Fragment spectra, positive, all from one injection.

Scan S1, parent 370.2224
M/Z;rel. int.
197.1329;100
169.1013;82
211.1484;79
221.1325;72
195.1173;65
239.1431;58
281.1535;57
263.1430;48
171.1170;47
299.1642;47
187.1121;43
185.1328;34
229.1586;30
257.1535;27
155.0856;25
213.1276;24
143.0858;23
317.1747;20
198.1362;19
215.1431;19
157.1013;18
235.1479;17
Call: C19H32NO6+; most likely C19H28O6 as [M+NH4]+. No structure assigned. Confidence 0.93. Eluted at 182 s.
Peak assignments: 143.0858 C11H11+; 155.0856 C12H11+; 157.1013 C12H13+; 169.1013 C13H13+; 171.1170 C13H15+; 185.1328 C14H17+; 187.1121 C13H15O+; 195.1173 C15H15+; 197.1329 C15H17+; 211.1484 C16H19+; 221.1325 C17H17+; 229.1586 C16H21O+; 235.1479 C18H19+; 239.1431 C17H19O+; 257.1535 C17H21O2+; 281.1535 C19H21O2+ (H11NO4 lost); 299.1642 C19H23O3+ (H9NO3 lost); 317.1747 C19H25O4+ (2 H2O + NH3 lost)

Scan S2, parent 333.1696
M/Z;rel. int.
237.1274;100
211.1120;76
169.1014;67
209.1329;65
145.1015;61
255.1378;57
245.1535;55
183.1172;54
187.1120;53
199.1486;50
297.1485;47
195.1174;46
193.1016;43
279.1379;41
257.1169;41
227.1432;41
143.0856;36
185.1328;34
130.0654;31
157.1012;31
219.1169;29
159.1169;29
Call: Ion formula C19H25O5+; adduct and structure open. Confidence 0.99. Eluted at 187 s.
Peak assignments: 143.0856 C11H11+; 145.1015 C11H13+; 157.1012 C12H13+; 159.1169 C12H15+; 169.1014 C13H13+; 183.1172 C14H15+; 185.1328 C14H17+; 187.1120 C13H15O+; 195.1174 C15H15+; 199.1486 C15H19+; 209.1329 C16H17+; 211.1120 C15H15O+; 219.1169 C17H15+; 227.1432 C16H19O+; 237.1274 C17H17O+ (C2H8O4 lost); 245.1535 C16H21O2+ (C3H4O3 lost); 255.1378 C17H19O2+ (C2H6O3 lost); 257.1169 C16H17O3+ (C3H8O2 lost); 279.1379 C19H19O2+ (3 H2O lost); 297.1485 C19H21O3+ (2 H2O lost)

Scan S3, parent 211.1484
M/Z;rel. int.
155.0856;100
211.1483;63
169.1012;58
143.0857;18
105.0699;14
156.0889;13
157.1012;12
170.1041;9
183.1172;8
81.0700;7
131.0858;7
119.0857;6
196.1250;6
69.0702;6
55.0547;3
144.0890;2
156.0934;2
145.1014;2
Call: Ion formula C16H19+; adduct and structure open. Confidence 0.99. Eluted at 182 s.
Peak assignments: 69.0702 C5H9+; 81.0700 C6H9+; 105.0699 C8H9+; 119.0857 C9H11+ (C7H8 lost); 131.0858 C10H11+ (C6H8 lost); 143.0857 C11H11+ (C5H8 lost); 155.0856 C12H11+ (C4H8 lost); 157.1012 C12H13+ (C4H6 lost); 169.1012 C13H13+ (C3H6 lost); 183.1172 C14H15+ (C2H4 lost); 211.1483 precursor

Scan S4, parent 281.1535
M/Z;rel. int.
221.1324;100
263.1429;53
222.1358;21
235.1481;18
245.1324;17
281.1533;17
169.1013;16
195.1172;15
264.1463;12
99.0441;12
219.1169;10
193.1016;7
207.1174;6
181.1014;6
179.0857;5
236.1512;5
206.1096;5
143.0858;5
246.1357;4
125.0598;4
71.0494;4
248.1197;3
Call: Ion formula C19H21O2+; adduct and structure open. Confidence 1.00. Eluted at 182 s.
Peak assignments: 99.0441 C5H7O2+; 143.0858 C11H11+; 169.1013 C13H13+; 179.0857 C14H11+; 181.1014 C14H13+; 193.1016 C15H13+ (C4H8O2 lost); 195.1172 C15H15+ (C4H6O2 lost); 207.1174 C16H15+ (C3H6O2 lost); 219.1169 C17H15+ (C2H6O2 lost); 221.1324 C17H17+ (C2H4O2 lost); 235.1481 C18H19+ (CH2O2 lost); 245.1324 C19H17+ (2 H2O lost); 263.1429 C19H19O+ (H2O lost); 281.1533 precursor

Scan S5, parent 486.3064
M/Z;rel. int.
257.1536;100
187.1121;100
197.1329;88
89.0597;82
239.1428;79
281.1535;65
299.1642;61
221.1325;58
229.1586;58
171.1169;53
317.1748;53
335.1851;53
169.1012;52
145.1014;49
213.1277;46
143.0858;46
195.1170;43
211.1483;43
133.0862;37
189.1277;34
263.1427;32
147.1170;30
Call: C25H44NO8+; most likely C25H40O8 as [M+NH4]+. No structure assigned. Confidence 0.96. Eluted at 183 s.
Peak assignments: 89.0597 C4H9O2+; 133.0862 C6H13O3+; 143.0858 C11H11+; 145.1014 C11H13+; 147.1170 C11H15+; 169.1012 C13H13+; 171.1169 C13H15+; 187.1121 C13H15O+; 189.1277 C13H17O+; 195.1170 C15H15+; 197.1329 C15H17+; 211.1483 C16H19+; 213.1277 C15H17O+; 221.1325 C17H17+; 229.1586 C16H21O+; 239.1428 C17H19O+; 257.1536 C17H21O2+; 263.1427 C19H19O+

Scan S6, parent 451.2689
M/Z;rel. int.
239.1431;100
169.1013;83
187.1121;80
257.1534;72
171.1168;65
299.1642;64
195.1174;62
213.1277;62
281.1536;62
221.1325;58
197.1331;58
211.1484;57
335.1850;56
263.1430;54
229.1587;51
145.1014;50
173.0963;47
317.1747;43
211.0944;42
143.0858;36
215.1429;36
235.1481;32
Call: C25H39O7+; most likely C25H38O7 as [M+H]+. No structure assigned. Confidence 0.95. Eluted at 182 s.
Peak assignments: 143.0858 C11H11+; 145.1014 C11H13+; 169.1013 C13H13+; 171.1168 C13H15+; 173.0963 C12H13O+; 187.1121 C13H15O+; 195.1174 C15H15+; 197.1331 C15H17+; 211.1484 C16H19+; 213.1277 C15H17O+; 215.1429 C15H19O+; 221.1325 C17H17+; 229.1587 C16H21O+; 235.1481 C18H19+; 239.1431 C17H19O+; 257.1534 C17H21O2+; 317.1747 C19H25O4+; 335.1850 C19H27O5+

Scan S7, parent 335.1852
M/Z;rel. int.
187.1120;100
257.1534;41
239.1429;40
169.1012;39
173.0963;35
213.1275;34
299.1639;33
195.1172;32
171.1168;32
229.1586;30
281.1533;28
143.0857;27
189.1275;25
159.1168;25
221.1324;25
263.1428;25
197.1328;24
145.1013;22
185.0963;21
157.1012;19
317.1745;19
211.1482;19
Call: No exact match. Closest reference: Compactin diol lactone, CC1C=CC2=CCCC(O)C2C1CCC1CC(O)CC(=O)O1 ([M+H]+ 307.1904), shifted by +27.9949 (+CO). That gives C19H26O5 ([M+H]+). The link is tentative. Co-elutes with S5, which gives this ion as a fragment: possibly formed in the source. Eluted at 181 s.
Peak assignments: 143.0857 C11H11+; 145.1013 C11H13+; 157.1012 C12H13+; 159.1168 C12H15+; 169.1012 C13H13+; 171.1168 C13H15+; 173.0963 C12H13O+; 185.0963 C13H13O+; 187.1120 C13H15O+; 189.1275 C13H17O+; 197.1328 C15H17+; 211.1482 C16H19+; 213.1275 C15H17O+; 229.1586 C16H21O+; 239.1429 C17H19O+ (C2H8O4 lost); 257.1534 C17H21O2+ (C2H6O3 lost); 263.1428 C19H19O+ (H8O4 lost); 281.1533 C19H21O2+ (3 H2O lost); 299.1639 C19H23O3+ (2 H2O lost); 317.1745 C19H25O4+ (H2O lost)

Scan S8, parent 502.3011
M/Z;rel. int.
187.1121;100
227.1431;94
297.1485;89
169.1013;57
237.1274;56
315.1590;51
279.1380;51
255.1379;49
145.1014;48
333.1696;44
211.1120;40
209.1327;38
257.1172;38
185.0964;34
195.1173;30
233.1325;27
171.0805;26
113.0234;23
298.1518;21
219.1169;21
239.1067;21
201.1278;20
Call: C25H44NO9+; most likely C25H40O9 as [M+NH4]+. No structure assigned. Confidence 0.95. Eluted at 187 s.
Peak assignments: 113.0234 C5H5O3+; 145.1014 C11H13+; 169.1013 C13H13+; 171.0805 C12H11O+; 185.0964 C13H13O+; 187.1121 C13H15O+; 195.1173 C15H15+; 201.1278 C14H17O+; 209.1327 C16H17+; 211.1120 C15H15O+; 219.1169 C17H15+; 227.1431 C16H19O+; 233.1325 C18H17+; 237.1274 C17H17O+; 239.1067 C16H15O2+; 255.1379 C17H19O2+; 257.1172 C16H17O3+
